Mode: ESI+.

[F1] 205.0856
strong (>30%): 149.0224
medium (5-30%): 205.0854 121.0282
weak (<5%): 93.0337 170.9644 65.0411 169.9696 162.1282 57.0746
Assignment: Composition C12H13O3+; not identified further. RT = 148 s.
Peak assignments: m/z 93.0337 C6H5O+; m/z 121.0282 C7H5O2+ loss of C5H8O; m/z 149.0224 C8H5O3+ loss of C4H8; m/z 205.0854 C12H13O3+ (precursor)

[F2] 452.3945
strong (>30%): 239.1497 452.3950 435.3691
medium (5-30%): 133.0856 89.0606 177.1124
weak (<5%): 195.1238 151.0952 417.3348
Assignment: Likely formula C24H50O6 ([M+NH4]+, ion C24H54NO6+). Class: Organooxygen compounds. RT = 151 s.
Ranked candidates for C24H50O6 [M+NH4]+: CCCCCCCCCCCCCCOCCOCCOCCOCCOCCO (0.43); CCCCCCCCCCCCC(C)OCCOCCOCCOCCOCCO (in silico) (0.05); none of these (0.52)
Peak assignments: m/z 239.1497 C10H23O6+; m/z 435.3691 C24H51O6+ loss of NH3; m/z 452.3950 C24H54NO6+ (precursor)

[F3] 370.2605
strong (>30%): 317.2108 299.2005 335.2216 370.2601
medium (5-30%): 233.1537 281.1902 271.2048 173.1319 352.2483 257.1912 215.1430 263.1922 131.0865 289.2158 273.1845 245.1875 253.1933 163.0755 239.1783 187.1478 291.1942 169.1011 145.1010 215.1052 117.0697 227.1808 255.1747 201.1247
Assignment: Likely formula C20H32O5 ([M+NH4]+, ion C20H36NO5+). Class: Fatty Acyls. RT = 24 s.
Ranked candidates for C20H32O5 [M+NH4]+: Prostaglandin E2, CCCCCC(O)C=CC1C(O)CC(=O)C1CC=CCCCC(=O)O (0.30); PGI2, CCCCCC(O)C=CC1C(O)CC2OC(=CCCCC(=O)O)CC21 (0.12); CCCCCC=CCC1C(=O)CC(O)C1C=CC(O)CCCC(=O)O (0.05); CCCCCC1C(O)CC(=O)C1C=CC(O)CC=CCCCC(=O)O (0.05); Thromboxane A2, CCCCCC(O)C=CC1OC2CC(O2)C1CC=CCCCC(=O)O (0.04); none of these (0.44)
Peak assignments: m/z 117.0697 C9H9+; m/z 145.1010 C11H13+; m/z 163.0755 C10H11O2+; m/z 169.1011 C13H13+; m/z 173.1319 C13H17+; m/z 187.1478 C14H19+; m/z 239.1783 C18H23+; m/z 255.1747 C18H23O+; m/z 271.2048 C19H27O+ loss of CH9NO4; m/z 273.1845 C18H25O2+ loss of C2H11NO3; m/z 281.1902 C20H25O+ loss of H11NO4; m/z 289.2158 C19H29O2+ loss of CH7NO3; m/z 291.1942 C18H27O3+ loss of C2H9NO2; m/z 299.2005 C20H27O2+ loss of H9NO3; m/z 317.2108 C20H29O3+ loss of 2 H2O + NH3; m/z 335.2216 C20H31O4+ loss of H2O + NH3; m/z 352.2483 C20H34NO4+ loss of H2O; m/z 370.2601 C20H36NO5+ (precursor)

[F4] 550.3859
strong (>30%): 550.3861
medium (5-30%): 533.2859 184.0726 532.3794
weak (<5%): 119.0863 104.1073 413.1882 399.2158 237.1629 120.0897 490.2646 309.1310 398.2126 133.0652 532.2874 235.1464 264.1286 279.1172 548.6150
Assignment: LPC 20:1, C28H56NO7P, [M+H]+; lysophosphatidylcholine by its class-specific fragments. RT = 146 s.
Peak assignments: m/z 104.1073 C5H14NO+; m/z 119.0863 C9H11+; m/z 133.0652 C9H9O+; m/z 184.0726 C5H15NO4P+; m/z 237.1629 C18H21+; m/z 550.3861 C28H57NO7P+ (precursor)

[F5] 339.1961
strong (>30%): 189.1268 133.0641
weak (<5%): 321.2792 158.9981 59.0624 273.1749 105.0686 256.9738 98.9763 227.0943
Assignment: Composition C22H27O3+; not identified further. RT = 89 s.
Peak assignments: m/z 133.0641 C9H9O+; m/z 189.1268 C13H17O+

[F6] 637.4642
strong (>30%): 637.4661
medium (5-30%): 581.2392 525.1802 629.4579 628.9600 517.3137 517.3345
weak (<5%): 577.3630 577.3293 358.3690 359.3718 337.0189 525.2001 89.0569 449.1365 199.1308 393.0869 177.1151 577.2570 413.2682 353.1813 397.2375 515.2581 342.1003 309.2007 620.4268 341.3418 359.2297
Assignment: No confident match or formula. RT = 212 s

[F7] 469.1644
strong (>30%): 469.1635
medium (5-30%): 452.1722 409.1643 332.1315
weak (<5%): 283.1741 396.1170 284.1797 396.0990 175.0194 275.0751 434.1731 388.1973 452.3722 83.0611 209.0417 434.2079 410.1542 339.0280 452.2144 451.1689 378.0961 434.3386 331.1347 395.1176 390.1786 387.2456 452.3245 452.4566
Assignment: Not annotated. RT = 28 s

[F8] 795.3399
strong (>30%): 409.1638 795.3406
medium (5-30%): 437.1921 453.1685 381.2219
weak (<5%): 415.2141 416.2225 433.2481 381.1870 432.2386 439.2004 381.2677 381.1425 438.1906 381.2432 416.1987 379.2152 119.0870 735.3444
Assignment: Composition C44H52NaO12+; not identified further. RT = 33 s.
Peak assignments: m/z 381.2219 C28H29O+; m/z 409.1638 C24H25O6+; m/z 437.1921 C24H30NaO6+; m/z 795.3406 C44H52NaO12+ (precursor)

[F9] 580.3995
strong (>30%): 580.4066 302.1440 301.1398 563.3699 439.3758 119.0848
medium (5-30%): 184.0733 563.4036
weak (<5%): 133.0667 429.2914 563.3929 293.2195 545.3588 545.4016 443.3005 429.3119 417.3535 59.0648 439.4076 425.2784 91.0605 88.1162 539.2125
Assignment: Formula only (level 4): ion C29H59NO8P+; adduct uncertain. RT = 234 s.
Peak assignments: m/z 119.0848 C9H11+; m/z 184.0733 C5H15NO4P+; m/z 301.1398 C11H26O7P+; m/z 439.3758 C27H51O4+; m/z 563.3699 C29H56O8P+ loss of NH3

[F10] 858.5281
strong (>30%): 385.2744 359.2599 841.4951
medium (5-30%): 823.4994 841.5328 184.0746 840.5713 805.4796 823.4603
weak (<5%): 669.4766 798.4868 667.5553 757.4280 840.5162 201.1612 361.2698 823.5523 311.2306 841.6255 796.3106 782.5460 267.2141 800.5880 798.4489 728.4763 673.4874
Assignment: Composition C48H77NO10P+; not identified further. Class: Glycerophospholipids. RT = 263 s.
Peak assignments: m/z 184.0746 C12H10NO+; m/z 359.2599 C26H33N+•; m/z 385.2744 C25H37O3+; m/z 805.4796 C48H70O8P+ loss of 2 H2O + NH3

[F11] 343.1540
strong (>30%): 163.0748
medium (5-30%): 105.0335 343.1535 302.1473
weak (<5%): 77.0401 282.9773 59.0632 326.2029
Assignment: Composition C20H23O5+; not identified further. Class: Benzene and substituted derivatives. RT = 54 s.
Peak assignments: m/z 105.0335 C7H5O+; m/z 163.0748 C10H11O2+; m/z 343.1535 C20H23O5+ (precursor)

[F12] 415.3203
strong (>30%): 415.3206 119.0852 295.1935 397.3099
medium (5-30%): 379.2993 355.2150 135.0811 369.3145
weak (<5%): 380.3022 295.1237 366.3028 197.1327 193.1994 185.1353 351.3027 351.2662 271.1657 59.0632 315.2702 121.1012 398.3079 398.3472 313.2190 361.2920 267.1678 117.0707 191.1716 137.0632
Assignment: Composition C27H43O3+; not identified further. RT = 143 s.
Ranked candidates for C27H46O5 [M+H-2H2O]+: CCC1C(O)C2C(CC(O)C3(C)C(C(C)CC(C)C(=O)O)CCC23)C2(C)CCC(O)CC12 (0.15); none of these (0.85)
Peak assignments: m/z 117.0707 C9H9+; m/z 119.0852 C9H11+; m/z 121.1012 C9H13+; m/z 135.0811 C9H11O+; m/z 197.1327 C15H17+; m/z 351.2662 C25H35O+ loss of C2H8O2; m/z 351.3027 C26H39+ loss of CH2O2 + H2O; m/z 369.3145 C26H41O+ loss of CH2O2; m/z 379.2993 C27H39O+ loss of 2 H2O; m/z 397.3099 C27H41O2+ loss of H2O; m/z 415.3206 C27H43O3+ (precursor)

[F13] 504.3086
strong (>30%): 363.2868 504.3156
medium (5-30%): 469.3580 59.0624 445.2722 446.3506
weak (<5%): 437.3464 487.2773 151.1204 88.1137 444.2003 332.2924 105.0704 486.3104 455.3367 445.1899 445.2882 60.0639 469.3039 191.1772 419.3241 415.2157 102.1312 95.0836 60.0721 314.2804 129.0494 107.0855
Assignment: [M+H]+ of LPE 20:3, C25H46NO7P (rule-based lipid annotation). RT = 95 s.
Peak assignments: m/z 445.2722 C23H42O6P+ loss of C2H5NO

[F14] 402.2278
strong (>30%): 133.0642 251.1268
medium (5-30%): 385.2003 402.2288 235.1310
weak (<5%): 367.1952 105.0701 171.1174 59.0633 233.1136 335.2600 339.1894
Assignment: Tentative composition C23H32NO5+. RT = 57 s.
Peak assignments: m/z 133.0642 C9H9O+; m/z 251.1268 C14H19O4+; m/z 385.2003 C23H29O5+ loss of NH3; m/z 402.2288 C23H32NO5+ (precursor)

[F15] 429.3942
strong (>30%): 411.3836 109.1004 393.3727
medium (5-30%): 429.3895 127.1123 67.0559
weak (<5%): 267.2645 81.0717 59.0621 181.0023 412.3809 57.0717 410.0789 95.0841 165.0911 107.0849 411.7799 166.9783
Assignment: Likely formula C26H52O4 ([M+H]+, ion C26H53O4+). RT = 274 s.
Peak assignments: m/z 109.1004 C8H13+; m/z 127.1123 C8H15O+; m/z 393.3727 C26H49O2+ loss of 2 H2O; m/z 411.3836 C26H51O3+ loss of H2O; m/z 429.3895 C26H53O4+ (precursor)

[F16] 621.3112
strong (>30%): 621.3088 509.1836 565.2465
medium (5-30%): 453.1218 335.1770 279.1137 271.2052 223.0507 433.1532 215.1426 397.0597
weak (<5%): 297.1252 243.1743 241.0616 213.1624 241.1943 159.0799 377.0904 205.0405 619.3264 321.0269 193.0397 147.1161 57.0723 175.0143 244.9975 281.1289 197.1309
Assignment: Likely formula C33H50O7P2 ([M+H]+, ion C33H51O7P2+). Class: Benzene and substituted derivatives. RT = 280 s.
Ranked candidates for C33H50O7P2 [M+H]+: CC(C)(C)c1ccc(OP2OCC3(CO2)COP(=O)(Oc2ccc(C(C)(C)C)cc2C(C)(C)C)OC3)c(C(C)(C)C)c1 (0.30); CC(C)(C)c1ccc(OP2(=O)OCC3(CO2)COP(=O)(c2ccc(C(C)(C)C)cc2C(C)(C)C)OC3)c(C(C)(C)C)c1 (in silico) (0.04); none of these (0.66)
Peak assignments: m/z 213.1624 C16H21+; m/z 215.1426 C15H19O+; m/z 223.0507 C11H12O3P+; m/z 241.0616 C11H14O4P+; m/z 241.1943 C18H25+; m/z 243.1743 C17H23O+; m/z 271.2052 C19H27O+; m/z 279.1137 C15H20O3P+; m/z 297.1252 C15H22O4P+; m/z 335.1770 C19H28O3P+; m/z 397.0597 C17H19O7P2+; m/z 433.1532 C19H31O7P2+; m/z 453.1218 C21H27O7P2+; m/z 509.1836 C25H35O7P2+; m/z 565.2465 C29H43O7P2+ loss of C4H8; m/z 621.3088 C33H51O7P2+ (precursor)

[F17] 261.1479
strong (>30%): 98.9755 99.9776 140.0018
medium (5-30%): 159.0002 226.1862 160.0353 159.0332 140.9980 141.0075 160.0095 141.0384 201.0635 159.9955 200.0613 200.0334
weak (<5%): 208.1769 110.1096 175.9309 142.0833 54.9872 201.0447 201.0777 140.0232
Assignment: Unassigned. RT = 231 s

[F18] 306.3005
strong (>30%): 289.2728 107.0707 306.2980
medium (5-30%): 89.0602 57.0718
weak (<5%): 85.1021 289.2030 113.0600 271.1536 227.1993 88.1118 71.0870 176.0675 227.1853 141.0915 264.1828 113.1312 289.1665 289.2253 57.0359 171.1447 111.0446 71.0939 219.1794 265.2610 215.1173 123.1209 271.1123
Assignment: Likely formula C17H36O3 ([M+NH4]+, ion C17H40NO3+). Class: Organooxygen compounds. RT = 142 s.
Ranked candidates for C17H36O3 [M+NH4]+: 2-(2-tridecoxyethoxy)ethanol, CCCCCCCCCCCCCOCCOCCO (0.44); 2-[2-(11-methyldodecoxy)ethoxy]ethanol, CC(C)CCCCCCCCCCOCCOCCO (0.03); none of these (0.53)
Peak assignments: m/z 107.0707 C4H11O3+; m/z 289.2728 C17H37O3+ loss of NH3; m/z 306.2980 C17H40NO3+ (precursor)

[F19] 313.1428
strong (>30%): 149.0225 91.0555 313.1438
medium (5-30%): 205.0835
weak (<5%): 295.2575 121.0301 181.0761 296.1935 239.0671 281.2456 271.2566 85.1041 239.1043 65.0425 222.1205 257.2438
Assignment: No confident match or formula. RT = 191 s

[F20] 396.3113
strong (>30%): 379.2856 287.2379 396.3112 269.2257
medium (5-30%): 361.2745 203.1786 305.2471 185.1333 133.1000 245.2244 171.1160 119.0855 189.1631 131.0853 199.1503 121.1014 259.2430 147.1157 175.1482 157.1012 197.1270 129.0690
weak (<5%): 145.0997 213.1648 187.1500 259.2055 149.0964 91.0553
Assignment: Composition C23H42NO4+; not identified further. RT = 127 s.
Peak assignments: m/z 119.0855 C9H11+; m/z 121.1014 C9H13+; m/z 129.0690 C10H9+; m/z 131.0853 C10H11+; m/z 133.1000 C10H13+; m/z 147.1157 C11H15+; m/z 149.0964 C10H13O+; m/z 157.1012 C12H13+; m/z 171.1160 C13H15+; m/z 175.1482 C13H19+; m/z 189.1631 C14H21+; m/z 203.1786 C15H23+; m/z 259.2430 C19H31+; m/z 269.2257 C20H29+; m/z 287.2379 C20H31O+; m/z 305.2471 C20H33O2+ loss of C3H9NO2; m/z 361.2745 C23H37O3+ loss of H2O + NH3; m/z 379.2856 C23H39O4+ loss of NH3; m/z 396.3112 C23H42NO4+ (precursor)

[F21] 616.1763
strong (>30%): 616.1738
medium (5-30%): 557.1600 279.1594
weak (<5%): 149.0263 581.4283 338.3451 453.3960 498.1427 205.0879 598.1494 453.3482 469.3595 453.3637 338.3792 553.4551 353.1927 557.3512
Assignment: No annotation. RT = 272 s

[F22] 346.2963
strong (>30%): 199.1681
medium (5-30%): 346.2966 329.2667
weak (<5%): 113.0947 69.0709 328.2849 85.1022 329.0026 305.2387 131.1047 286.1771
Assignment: Composition C19H40NO4+; not identified further. RT = 183 s.
Peak assignments: m/z 199.1681 C12H23O2+; m/z 329.2667 C19H37O4+ loss of NH3; m/z 346.2966 C19H40NO4+ (precursor)

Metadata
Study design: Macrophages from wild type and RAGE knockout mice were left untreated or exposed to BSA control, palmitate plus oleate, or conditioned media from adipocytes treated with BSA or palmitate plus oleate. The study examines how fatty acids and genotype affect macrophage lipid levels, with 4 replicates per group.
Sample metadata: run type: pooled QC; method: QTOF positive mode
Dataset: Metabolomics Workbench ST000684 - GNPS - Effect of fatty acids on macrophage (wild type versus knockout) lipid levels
